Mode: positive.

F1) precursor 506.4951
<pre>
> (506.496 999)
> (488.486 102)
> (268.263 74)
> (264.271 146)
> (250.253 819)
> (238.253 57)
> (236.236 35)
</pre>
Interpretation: C33H64NO2+; most likely C33H65NO3 as [M+H-H2O]+. No structure assigned. Likely class: Sphingolipids. (p = 0.98). Elutes at 391 s.
Peak assignments: 506.496 = C33H64NO2+ (precursor); 488.486 = C33H62NO+ (H2O lost); 268.263 = C17H34NO+; 250.253 = C17H32N+; 238.253 = C16H32N+

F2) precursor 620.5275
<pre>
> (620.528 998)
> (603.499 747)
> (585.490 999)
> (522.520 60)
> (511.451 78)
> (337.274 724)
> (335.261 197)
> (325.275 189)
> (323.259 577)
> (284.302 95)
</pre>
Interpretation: diacylglycerol; DG 17:2_18:2; C38H66O5; [M+NH4]+. Elutes at 421 s.
Peak assignments: 620.528 = C38H70NO5+ (precursor); 603.499 = C38H67O5+ (NH3 lost); 585.490 = C38H65O4+ (H2O + NH3 lost); 511.451 = C35H59O2+; 337.274 = C21H37O3+; 335.261 = C21H35O3+; 325.275 = C20H37O3+; 323.259 = C20H35O3+

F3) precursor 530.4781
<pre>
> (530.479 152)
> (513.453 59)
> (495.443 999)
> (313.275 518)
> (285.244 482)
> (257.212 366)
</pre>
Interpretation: diacylglycerol; DG 28:0; C31H60O5; [M+NH4]+. Elutes at 404 s.
Peak assignments: 530.479 = C31H64NO5+ (precursor); 513.453 = C31H61O5+ (NH3 lost); 495.443 = C31H59O4+ (H2O + NH3 lost); 313.275 = C19H37O3+; 285.244 = C17H33O3+; 257.212 = C15H29O3+

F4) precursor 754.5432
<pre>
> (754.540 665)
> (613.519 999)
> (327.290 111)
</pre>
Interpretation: The ion is C42H77NO8P+. Likely class: Glycerophospholipids. (p = 1.00). Elutes at 397 s.
Peak assignments: 754.540 = C42H77NO8P+ (precursor); 613.519 = C40H69O4+; 327.290 = C20H39O3+

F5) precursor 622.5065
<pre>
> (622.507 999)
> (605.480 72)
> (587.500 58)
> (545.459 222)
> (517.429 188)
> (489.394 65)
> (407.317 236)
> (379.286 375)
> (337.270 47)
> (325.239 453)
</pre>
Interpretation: The ion is C37H68NO6+. (p = 0.93). Elutes at 424 s.
Peak assignments: 622.507 = C37H68NO6+ (precursor); 605.480 = C37H65O6+ (NH3 lost); 545.459 = C35H61O4+ (C2H7NO2 lost); 489.394 = C31H53O4+; 407.317 = C25H43O4+; 379.286 = C23H39O4+; 325.239 = C19H33O4+

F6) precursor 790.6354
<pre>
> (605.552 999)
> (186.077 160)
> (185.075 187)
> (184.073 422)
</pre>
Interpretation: The ion is C44H89NO8P+. Likely class: Glycerophospholipids. (p = 0.93). Elutes at 407 s.
Peak assignments: 605.552 = C39H73O4+; 186.077 = C8H12NO4+; 184.073 = C9H12O4+•

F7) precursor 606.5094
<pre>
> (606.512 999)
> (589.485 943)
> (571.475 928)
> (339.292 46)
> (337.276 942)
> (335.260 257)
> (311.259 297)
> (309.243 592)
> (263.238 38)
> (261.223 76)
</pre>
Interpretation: [M+NH4]+ of DG 34:4, C37H64O5 (rule-based lipid annotation). Sum composition; the individual chains are not resolved. Elutes at 404 s.
Peak assignments: 606.512 = C37H68NO5+ (precursor); 589.485 = C37H65O5+ (NH3 lost); 571.475 = C37H63O4+ (H2O + NH3 lost); 339.292 = C21H39O3+; 337.276 = C21H37O3+; 335.260 = C21H35O3+; 311.259 = C19H35O3+; 309.243 = C19H33O3+; 263.238 = C18H31O+; 261.223 = C18H29O+

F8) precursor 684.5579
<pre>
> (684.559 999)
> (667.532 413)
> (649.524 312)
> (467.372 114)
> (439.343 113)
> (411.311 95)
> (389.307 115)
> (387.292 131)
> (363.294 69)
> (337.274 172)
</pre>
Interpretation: Fragments are those of a diacylglycerol. Mass fits DG 40:7, C43H70O5, as [M+NH4]+. Sum composition; the individual chains are not resolved. Elutes at 440 s.
Peak assignments: 684.559 = C43H74NO5+ (precursor); 667.532 = C43H71O5+ (NH3 lost); 649.524 = C43H69O4+ (H2O + NH3 lost); 467.372 = C28H51O5+; 439.343 = C26H47O5+; 411.311 = C24H43O5+; 389.307 = C25H41O3+; 387.292 = C25H39O3+; 363.294 = C26H37N+•; 337.274 = C21H37O3+

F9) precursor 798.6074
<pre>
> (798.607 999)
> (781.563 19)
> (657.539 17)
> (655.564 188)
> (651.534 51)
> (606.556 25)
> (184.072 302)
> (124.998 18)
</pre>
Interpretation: The ion is best explained as C45H85NO8P+. Elutes at 407 s.
Peak assignments: 798.607 = C45H85NO8P+ (precursor); 657.539 = C42H74O3P+

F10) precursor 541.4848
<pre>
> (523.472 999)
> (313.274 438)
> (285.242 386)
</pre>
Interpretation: C33H65O5+; most likely C33H64O5 as [M+H]+. No structure assigned. Likely class: Glycerolipids. (p = 1.00). Elutes at 439 s.
Peak assignments: 523.472 = C33H63O4+ (H2O lost); 313.274 = C19H37O3+; 285.242 = C17H33O3+

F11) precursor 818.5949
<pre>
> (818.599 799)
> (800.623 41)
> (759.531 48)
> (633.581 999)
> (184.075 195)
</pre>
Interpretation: Lipid: PS 38:1 (C44H84NO10P, [M+H]+). Sum composition; the individual chains are not resolved. Elutes at 432 s.
Peak assignments: 818.599 = C44H85NO10P+ (precursor); 633.581 = C41H77O4+

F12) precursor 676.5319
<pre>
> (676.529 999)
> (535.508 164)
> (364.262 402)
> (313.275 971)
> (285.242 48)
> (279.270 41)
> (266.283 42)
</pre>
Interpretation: [M+H]+ of C37H74NO7P. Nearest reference: PE O-32:1; the fit is partial. Belongs to ether phosphatidylethanolamine. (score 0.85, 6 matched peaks). Elutes at 421 s.
Peak assignments: 676.529 = C37H75NO7P+ (precursor); 364.262 = C18H39NO4P+; 313.275 = C19H37O3+; 285.242 = C17H33O3+

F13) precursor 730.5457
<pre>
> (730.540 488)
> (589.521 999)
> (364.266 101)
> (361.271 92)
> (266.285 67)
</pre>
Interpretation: C40H77NO8P+; most likely C40H76NO8P as [M+H]+. No structure assigned. Likely class: Glycerophospholipids. (p = 0.95). Elutes at 398 s.
Peak assignments: 730.540 = C40H77NO8P+ (precursor); 589.521 = C38H69O4+; 364.266 = C25H34NO+; 266.285 = C18H36N+

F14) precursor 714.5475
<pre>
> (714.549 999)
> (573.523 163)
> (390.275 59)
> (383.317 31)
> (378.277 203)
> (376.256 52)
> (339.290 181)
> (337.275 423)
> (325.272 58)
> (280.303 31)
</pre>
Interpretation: C40H77NO7P+; most likely C40H76NO7P as [M+H]+. No structure assigned. (p = 0.94). Elutes at 419 s.
Peak assignments: 714.549 = C40H77NO7P+ (precursor); 573.523 = C38H69O3+; 383.317 = C23H43O4+; 378.277 = C19H41NO4P+; 339.290 = C21H39O3+; 337.275 = C21H37O3+

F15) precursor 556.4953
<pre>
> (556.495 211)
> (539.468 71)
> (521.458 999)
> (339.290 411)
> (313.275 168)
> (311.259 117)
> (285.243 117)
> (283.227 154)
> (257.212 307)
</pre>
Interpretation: Level 3: DG 30:1 | C33H62O5 | [M+NH4]+. Only the total of carbons and double bonds is known. Elutes at 412 s.
Peak assignments: 556.495 = C33H66NO5+ (precursor); 539.468 = C33H63O5+ (NH3 lost); 521.458 = C33H61O4+ (H2O + NH3 lost); 339.290 = C21H39O3+; 313.275 = C19H37O3+; 311.259 = C19H35O3+; 285.243 = C17H33O3+; 283.227 = C17H31O3+; 257.212 = C15H29O3+

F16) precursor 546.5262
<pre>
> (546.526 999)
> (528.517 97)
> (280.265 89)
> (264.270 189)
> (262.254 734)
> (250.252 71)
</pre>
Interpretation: The ion is C36H68NO2+. Likely class: Fatty Acyls. (p = 1.00). Elutes at 416 s.
Peak assignments: 546.526 = C36H68NO2+ (precursor); 528.517 = C36H66NO+ (H2O lost); 280.265 = C18H34NO+; 264.270 = C18H34N+; 262.254 = C18H32N+; 250.252 = C17H32N+

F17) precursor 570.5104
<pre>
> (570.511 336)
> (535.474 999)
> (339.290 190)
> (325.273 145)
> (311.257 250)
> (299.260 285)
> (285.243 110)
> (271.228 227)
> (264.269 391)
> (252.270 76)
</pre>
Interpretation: The ion is C34H68NO5+. Likely class: Glycerolipids. (p = 1.00). Elutes at 426 s.
Peak assignments: 570.511 = C34H68NO5+ (precursor); 535.474 = C34H63O4+ (H2O + NH3 lost); 339.290 = C21H39O3+; 325.273 = C20H37O3+; 299.260 = C18H35O3+; 285.243 = C17H33O3+; 271.228 = C16H31O3+; 264.269 = C18H34N+; 252.270 = C17H34N+

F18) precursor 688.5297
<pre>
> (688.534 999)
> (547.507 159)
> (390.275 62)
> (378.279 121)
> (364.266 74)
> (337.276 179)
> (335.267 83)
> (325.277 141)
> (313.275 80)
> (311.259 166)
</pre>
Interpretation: The ion is C38H75NO7P+. Likely class: Glycerophospholipids. (p = 1.00). Elutes at 414 s.
Peak assignments: 688.534 = C38H75NO7P+ (precursor); 547.507 = C36H67O3+; 364.266 = C25H34NO+; 337.276 = C21H37O3+; 325.277 = C23H35N+•; 313.275 = C19H37O3+; 311.259 = C19H35O3+

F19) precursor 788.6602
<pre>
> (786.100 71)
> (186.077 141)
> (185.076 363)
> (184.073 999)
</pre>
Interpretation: Level 3: PC O-37:1 | C45H90NO7P | [M+H]+. Elutes at 407 s.
Peak assignments: 184.073 = C5H15NO4P+

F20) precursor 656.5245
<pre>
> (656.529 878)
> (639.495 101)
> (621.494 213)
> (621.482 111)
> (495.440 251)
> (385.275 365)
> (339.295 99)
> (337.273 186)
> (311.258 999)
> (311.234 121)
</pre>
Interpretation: diacylglycerol; DG 16:1_22:6; C41H66O5; [M+NH4]+. Chain lengths come from the fragments; sn-positions and double-bond positions are open. Elutes at 419 s.
Peak assignments: 656.529 = C41H70NO5+ (precursor); 495.440 = C31H59O4+; 385.275 = C25H37O3+; 311.258 = C19H35O3+

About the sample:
Sample origin: Rattus norvegicus
Sample: method: QTOF positive mode; material: mammary gland fat pad
Project: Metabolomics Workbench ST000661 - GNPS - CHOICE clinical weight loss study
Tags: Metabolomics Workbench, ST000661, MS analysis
